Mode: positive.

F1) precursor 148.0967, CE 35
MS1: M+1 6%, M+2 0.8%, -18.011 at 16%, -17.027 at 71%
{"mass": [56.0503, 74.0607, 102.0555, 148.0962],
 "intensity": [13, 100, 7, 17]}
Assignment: Fragments: 74.0607 C3H8NO+, 56.0503 C3H6N+. Composition C6H14NO3+; not identified further. Likely class: Carboxylic acids and derivatives. Confidence 1.00. tR 140 s.

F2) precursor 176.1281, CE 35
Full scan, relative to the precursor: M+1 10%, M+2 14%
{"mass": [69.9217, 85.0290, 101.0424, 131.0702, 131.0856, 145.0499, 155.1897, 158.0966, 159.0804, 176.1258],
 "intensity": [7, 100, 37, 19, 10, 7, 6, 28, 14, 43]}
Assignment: Fragment formulas: 131.0702 C6H11O3+, 85.0290 C4H5O2+. Composition C8H18NO3+; not identified further. Confidence 0.96. tR 132 s.

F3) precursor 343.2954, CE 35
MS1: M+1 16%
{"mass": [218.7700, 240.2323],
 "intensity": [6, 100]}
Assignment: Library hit: Lauramidopropyl betaine; C19H39N2O3; [M]+; CCCCCCCCCCCC(=O)NCCC[N+](C)(C)CC(=O)O. The spectrum does not place double bonds or branches. Compound class: Carboxylic acids and derivatives. tR 69 s.

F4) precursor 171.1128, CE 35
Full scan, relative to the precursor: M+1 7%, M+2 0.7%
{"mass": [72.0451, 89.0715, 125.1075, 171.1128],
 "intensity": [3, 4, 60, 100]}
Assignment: Assigned ions: 125.1075 C7H13N2+, 89.0715 C3H9N2O+, 72.0451 C3H6NO+. C8H15N2O2+; most likely C8H14N2O2 as [M+H]+. No structure assigned. Likely class: Carboxylic acids and derivatives. Confidence 0.85. tR 73 s.

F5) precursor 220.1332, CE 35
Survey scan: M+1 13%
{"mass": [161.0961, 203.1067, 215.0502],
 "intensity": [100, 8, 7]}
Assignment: Peaks explained: 203.1067 C13H15O2+, 161.0961 C11H13O+. Composition C13H18NO2+; not identified further. Confidence 0.98. tR 58 s.

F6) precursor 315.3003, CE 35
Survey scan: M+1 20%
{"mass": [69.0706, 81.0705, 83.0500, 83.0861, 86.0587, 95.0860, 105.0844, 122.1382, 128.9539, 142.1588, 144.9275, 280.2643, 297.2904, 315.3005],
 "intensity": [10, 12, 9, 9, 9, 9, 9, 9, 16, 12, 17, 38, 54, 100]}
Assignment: Assigned ions: 297.2904 C18H37N2O+, 280.2643 C18H34NO+, 142.1588 C9H20N+. Composition C18H39N2O2+; not identified further. Confidence 0.93. tR 60 s.

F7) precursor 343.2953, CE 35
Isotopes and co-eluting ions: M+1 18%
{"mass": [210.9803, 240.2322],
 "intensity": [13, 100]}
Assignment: Composition C19H39N2O3+; not identified further. Confidence 1.00. tR 117 s.

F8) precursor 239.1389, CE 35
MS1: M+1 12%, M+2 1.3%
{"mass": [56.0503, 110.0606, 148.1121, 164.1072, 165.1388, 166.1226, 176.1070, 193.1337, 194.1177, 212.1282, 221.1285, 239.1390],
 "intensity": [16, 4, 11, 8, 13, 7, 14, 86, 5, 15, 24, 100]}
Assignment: Fragment formulas: 221.1285 C12H17N2O2+, 212.1282 C11H18NO3+, 193.1337 C11H17N2O+, 176.1070 C11H14NO+, 165.1388 C10H17N2+, 56.0503 C3H6N+. Composition C12H19N2O3+; not identified further. Likely class: Carboxylic acids and derivatives. Confidence 0.98. tR 76 s.

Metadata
Instrument: Q Exactive
Material: standard mix of compounds in water
Run type: standard
Method: HILIC positive mode DDA
Sample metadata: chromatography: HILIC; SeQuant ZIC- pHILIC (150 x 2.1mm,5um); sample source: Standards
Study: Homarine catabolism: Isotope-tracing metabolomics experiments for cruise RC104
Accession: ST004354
